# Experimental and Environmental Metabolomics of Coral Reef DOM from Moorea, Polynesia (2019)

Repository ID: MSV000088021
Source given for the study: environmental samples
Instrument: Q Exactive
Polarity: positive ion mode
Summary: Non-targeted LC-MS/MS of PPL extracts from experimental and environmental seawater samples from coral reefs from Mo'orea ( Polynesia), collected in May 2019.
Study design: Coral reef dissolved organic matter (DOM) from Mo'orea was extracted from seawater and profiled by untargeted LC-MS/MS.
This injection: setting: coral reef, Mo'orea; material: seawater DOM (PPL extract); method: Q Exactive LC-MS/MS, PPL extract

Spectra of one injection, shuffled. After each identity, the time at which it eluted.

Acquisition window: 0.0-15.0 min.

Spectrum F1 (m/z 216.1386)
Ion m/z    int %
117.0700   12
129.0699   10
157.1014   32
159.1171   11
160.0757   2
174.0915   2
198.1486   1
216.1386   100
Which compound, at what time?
Composition C14H18NO+; not identified further. Confidence 0.99. Eluted at 7.7 min.
Peak assignments: 117.0700 C9H9+ loss of C5H9NO; 129.0699 C10H9+ loss of C4H9NO; 157.1014 C12H13+ loss of C2H5NO; 159.1171 C12H15+ loss of C2H3NO; 160.0757 C10H10NO+ loss of C4H8; 174.0915 C11H12NO+ loss of C3H6; 216.1386 precursor

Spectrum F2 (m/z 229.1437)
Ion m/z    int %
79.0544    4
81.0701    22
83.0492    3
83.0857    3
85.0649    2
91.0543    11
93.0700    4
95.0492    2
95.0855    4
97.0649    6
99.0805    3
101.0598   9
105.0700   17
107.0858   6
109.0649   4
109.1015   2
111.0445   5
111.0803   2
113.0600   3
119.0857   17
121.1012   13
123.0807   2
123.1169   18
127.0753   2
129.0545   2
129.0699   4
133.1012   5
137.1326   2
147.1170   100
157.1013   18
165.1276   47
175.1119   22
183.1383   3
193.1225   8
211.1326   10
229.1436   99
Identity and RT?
[M+H]+ of C12H20O4. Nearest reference: FA 12:2;O2; the fit is partial. Eluted at 7.0 min.
Peak assignments: 79.0544 C6H7+; 81.0701 C6H9+; 83.0492 C5H7O+; 83.0857 C6H11+; 85.0649 C5H9O+; 91.0543 C7H7+; 93.0700 C7H9+; 95.0492 C6H7O+; 95.0855 C7H11+; 97.0649 C6H9O+; 99.0805 C6H11O+; 101.0598 C5H9O2+; 105.0700 C8H9+; 107.0858 C8H11+; 109.0649 C7H9O+; 109.1015 C8H13+; 113.0600 C6H9O2+; 119.0857 C9H11+; 121.1012 C9H13+; 123.0807 C8H11O+; 123.1169 C9H15+; 127.0753 C7H11O2+; 129.0699 C10H9+; 133.1012 C10H13+ loss of C2H8O4; 137.1326 C10H17+ loss of C2H4O4; 147.1170 C11H15+ loss of CH6O4; 157.1013 C12H13+ loss of H8O4; 165.1276 C11H17O+ loss of CH2O2 + H2O; 175.1119 C12H15O+ loss of 3 H2O; 183.1383 C11H19O2+ loss of CH2O2; 193.1225 C12H17O2+ loss of 2 H2O; 229.1436 precursor

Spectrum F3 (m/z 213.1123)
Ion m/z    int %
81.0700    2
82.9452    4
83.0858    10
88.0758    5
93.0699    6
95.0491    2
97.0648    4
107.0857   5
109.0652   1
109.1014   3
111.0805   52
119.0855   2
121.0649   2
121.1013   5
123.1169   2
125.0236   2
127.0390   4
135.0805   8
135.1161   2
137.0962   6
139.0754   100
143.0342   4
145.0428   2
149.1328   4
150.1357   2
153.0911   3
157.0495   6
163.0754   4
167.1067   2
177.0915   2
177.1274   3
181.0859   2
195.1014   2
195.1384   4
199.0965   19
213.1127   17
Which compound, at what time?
Composition C11H17O4+; not identified further. Confidence 0.99. Eluted at 6.9 min.
Peak assignments: 83.0858 C6H11+; 93.0699 C7H9+; 107.0857 C8H11+; 111.0805 C7H11O+; 121.1013 C9H13+ loss of C2H4O4; 135.0805 C9H11O+ loss of C2H6O3; 137.0962 C9H13O+ loss of C2H4O3; 139.0754 C8H11O2+ loss of C3H6O2; 143.0342 C6H7O4+ loss of C5H10; 157.0495 C7H9O4+ loss of C4H8; 163.0754 C10H11O2+ loss of CH6O2; 199.0965 C10H15O4+ loss of CH2; 213.1127 precursor

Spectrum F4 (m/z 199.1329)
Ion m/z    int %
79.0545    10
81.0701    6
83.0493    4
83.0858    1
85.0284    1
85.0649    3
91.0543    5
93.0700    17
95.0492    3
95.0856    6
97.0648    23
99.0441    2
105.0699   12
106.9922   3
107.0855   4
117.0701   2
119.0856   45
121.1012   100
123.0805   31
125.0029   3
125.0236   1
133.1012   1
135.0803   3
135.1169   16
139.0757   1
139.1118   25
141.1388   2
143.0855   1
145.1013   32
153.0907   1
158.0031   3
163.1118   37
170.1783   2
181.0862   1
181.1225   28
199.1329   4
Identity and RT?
Likely formula C11H18O3 ([M+H]+, ion C11H19O3+). Confidence 0.89. Eluted at 6.1 min.
Peak assignments: 79.0545 C6H7+; 81.0701 C6H9+; 91.0543 C7H7+; 93.0700 C7H9+; 95.0856 C7H11+; 97.0648 C6H9O+; 105.0699 C8H9+ loss of C3H10O3; 119.0856 C9H11+ loss of C2H8O3; 121.1012 C9H13+ loss of C2H6O3; 123.0805 C8H11O+ loss of C3H8O2; 135.1169 C10H15+ loss of CH2O2 + H2O; 139.1118 C9H15O+ loss of C2H4O2; 145.1013 C11H13+ loss of 3 H2O; 163.1118 C11H15O+ loss of 2 H2O; 181.1225 C11H17O2+ loss of H2O; 199.1329 precursor

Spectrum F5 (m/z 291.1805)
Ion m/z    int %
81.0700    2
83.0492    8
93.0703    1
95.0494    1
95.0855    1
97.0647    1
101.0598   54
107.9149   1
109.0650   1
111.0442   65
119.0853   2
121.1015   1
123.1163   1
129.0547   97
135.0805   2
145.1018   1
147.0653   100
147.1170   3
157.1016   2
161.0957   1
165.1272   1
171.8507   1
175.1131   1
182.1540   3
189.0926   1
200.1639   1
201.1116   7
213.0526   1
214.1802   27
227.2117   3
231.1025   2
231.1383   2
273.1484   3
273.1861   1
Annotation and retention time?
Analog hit: dibutyladipate | CCCCOC(=O)CCCCC(=O)OCCCC | [M+H]+ | delta +31.9898 | +O2. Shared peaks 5, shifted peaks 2. Likely C14H26O6, observed as [M+H]+. Suggests two more oxygens. The link is tentative. Eluted at 7.8 min.
Peak assignments: 83.0492 C5H7O+; 101.0598 C5H9O2+; 111.0442 C6H7O2+; 129.0547 C6H9O3+; 147.0653 C6H11O4+

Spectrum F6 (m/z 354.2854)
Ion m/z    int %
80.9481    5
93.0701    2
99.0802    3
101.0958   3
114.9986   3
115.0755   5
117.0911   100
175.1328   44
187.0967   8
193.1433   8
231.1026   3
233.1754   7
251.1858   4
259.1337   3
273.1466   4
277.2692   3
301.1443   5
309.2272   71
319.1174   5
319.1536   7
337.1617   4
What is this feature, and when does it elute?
Likely formula C17H36O6 ([M+NH4]+, ion C17H40NO6+). Confidence 0.97. Eluted at 5.5 min.
Ranked candidates for C17H36O6 [M+NH4]+: CCOCC(C)OCC(C)OCC(C)OCC(C)OCC(C)O, p=43%; CCOC(C)COC(C)COC(C)COC(C)COC(C)CO, p=11%; CCOCCCOCCCOCCCOCCCOCCCO (in silico), p=3%; other, p=43%
Peak assignments: 115.0755 C6H11O2+; 117.0911 C6H13O2+; 175.1328 C9H19O3+; 187.0967 C9H15O4+; 193.1433 C9H21O4+; 309.2272 C15H33O6+ loss of C2H7N

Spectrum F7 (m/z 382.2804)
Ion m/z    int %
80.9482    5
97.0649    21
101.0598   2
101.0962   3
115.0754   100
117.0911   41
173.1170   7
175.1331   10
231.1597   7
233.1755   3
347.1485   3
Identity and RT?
Likely formula C18H36O7 ([M+NH4]+, ion C18H40NO7+). Confidence 0.99. Eluted at 6.5 min.
Ranked candidates for C18H36O7 [M+NH4]+: CC(O)COC(C)COC(C)COC(C)COC(C)COCC1CO1 (in silico), p=7%; CC(O)COC(C)COCC(C)OCC(C)OCC1COC(C)(C)O1, p=4%; CC(=O)COCC(C)OCC(C)OCC(C)OCC(C)OCC(C)O (in silico), p=3%; other, p=86%
Peak assignments: 97.0649 C6H9O+; 115.0754 C6H11O2+; 117.0911 C6H13O2+; 173.1170 C9H17O3+; 175.1331 C9H19O3+

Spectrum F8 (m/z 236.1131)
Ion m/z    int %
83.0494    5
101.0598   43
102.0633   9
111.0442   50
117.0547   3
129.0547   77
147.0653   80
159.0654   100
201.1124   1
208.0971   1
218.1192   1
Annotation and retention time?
Likely formula C9H14O6 ([M+NH4]+, ion C9H18NO6+). Confidence 0.96. Eluted at 5.1 min.
Ranked candidates for C9H14O6 [M+NH4]+: triacetin, CC(=O)OCC(COC(C)=O)OC(C)=O, p=23%; 1,1-diacetyloxypropan-2-yl acetate, CC(=O)OC(C)C(OC(C)=O)OC(C)=O, p=9%; 6-(acetyloxymethoxy)-6-oxohexanoic acid, CC(=O)OCOC(=O)CCCCC(=O)O, p=9%; 3,3-diacetyloxypropyl acetate, CC(=O)OCCC(OC(C)=O)OC(C)=O, p=5%; other, p=54%
Peak assignments: 83.0494 C5H7O+; 101.0598 C5H9O2+; 111.0442 C6H7O2+; 129.0547 C6H9O3+; 147.0653 C6H11O4+ loss of C3H7NO2; 159.0654 C7H11O4+ loss of C2H7NO2

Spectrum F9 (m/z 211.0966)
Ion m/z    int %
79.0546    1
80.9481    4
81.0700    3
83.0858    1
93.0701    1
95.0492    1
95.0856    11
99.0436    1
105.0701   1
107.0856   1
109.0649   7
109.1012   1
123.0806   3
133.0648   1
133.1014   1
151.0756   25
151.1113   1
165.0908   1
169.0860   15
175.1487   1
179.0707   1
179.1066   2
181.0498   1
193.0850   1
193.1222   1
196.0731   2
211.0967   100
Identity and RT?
Likely formula C11H14O4 ([M+H]+, ion C11H15O4+). Confidence 0.77. Eluted at 7.9 min.
Peak assignments: 81.0700 C6H9+; 95.0856 C7H11+; 107.0856 C8H11+; 109.0649 C7H9O+; 123.0806 C8H11O+ loss of C3H4O3; 151.0756 C9H11O2+ loss of C2H4O2; 169.0860 C9H13O3+ loss of C2H2O; 179.0707 C10H11O3+ loss of CH4O; 211.0967 precursor

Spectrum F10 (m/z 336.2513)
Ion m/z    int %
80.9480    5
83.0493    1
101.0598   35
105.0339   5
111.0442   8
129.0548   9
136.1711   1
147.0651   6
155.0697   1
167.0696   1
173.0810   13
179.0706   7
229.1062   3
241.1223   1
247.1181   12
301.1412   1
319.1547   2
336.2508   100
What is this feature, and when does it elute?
Composition C18H35NNaO3+; not identified further. This ion alone may not settle the call. Confidence 0.96. Eluted at 7.6 min.
Peak assignments: 101.0598 C5H9O2+; 105.0339 C7H5O+; 111.0442 C6H7O2+; 129.0548 C6H9O3+; 336.2508 precursor

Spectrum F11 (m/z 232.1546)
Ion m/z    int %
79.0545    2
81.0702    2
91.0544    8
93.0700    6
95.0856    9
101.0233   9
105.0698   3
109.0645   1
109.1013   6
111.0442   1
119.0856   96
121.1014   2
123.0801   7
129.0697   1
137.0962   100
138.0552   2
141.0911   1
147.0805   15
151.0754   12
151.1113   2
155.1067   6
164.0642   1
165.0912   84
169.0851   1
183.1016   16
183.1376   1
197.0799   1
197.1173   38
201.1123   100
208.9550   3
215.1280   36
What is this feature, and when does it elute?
Composition C11H22NO4+; not identified further. Confidence 1.00. Eluted at 7.0 min.
Peak assignments: 91.0544 C7H7+; 93.0700 C7H9+; 95.0856 C7H11+; 101.0233 C4H5O3+; 109.1013 C8H13+; 119.0856 C9H11+; 123.0801 C8H11O+; 137.0962 C9H13O+ loss of C2H9NO3; 147.0805 C10H11O+ loss of CH11NO3; 151.0754 C9H11O2+ loss of C2H11NO2; 155.1067 C9H15O2+ loss of C2H7NO2; 165.0912 C10H13O2+ loss of CH9NO2; 183.1016 C10H15O3+ loss of CH7NO; 197.1173 C11H17O3+ loss of H2O + NH3; 201.1123 C10H17O4+ loss of CH5N; 215.1280 C11H19O4+ loss of NH3

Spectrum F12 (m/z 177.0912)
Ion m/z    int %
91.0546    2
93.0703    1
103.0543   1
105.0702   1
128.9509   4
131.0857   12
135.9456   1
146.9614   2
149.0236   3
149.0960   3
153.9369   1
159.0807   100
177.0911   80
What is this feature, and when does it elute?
Composition C11H13O2+; not identified further. Confidence 1.00. Eluted at 8.0 min.
Peak assignments: 131.0857 C10H11+ loss of CH2O2; 159.0807 C11H11O+ loss of H2O; 177.0911 precursor

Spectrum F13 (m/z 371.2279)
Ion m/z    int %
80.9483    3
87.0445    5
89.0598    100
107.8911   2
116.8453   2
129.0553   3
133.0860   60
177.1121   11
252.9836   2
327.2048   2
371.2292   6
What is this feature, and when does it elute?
Octaethylene glycol, OCCOCCOCCOCCOCCOCCOCCOCCO; C16H34O9, [M+H]+. No standard was run. Confidence 0.92. Eluted at 3.7 min.
Ranked candidates for C16H34O9 [M+H]+: Octaethylene glycol, OCCOCCOCCOCCOCCOCCOCCOCCO, p=92%; other, p=8%
Peak assignments: 87.0445 C4H7O2+; 89.0598 C4H9O2+ (piece *CCOCCO); 133.0860 C6H13O3+ (piece *CCOCCOCCO); 177.1121 C8H17O4+ (piece *CCOCCOCCOCCO); 371.2292 precursor
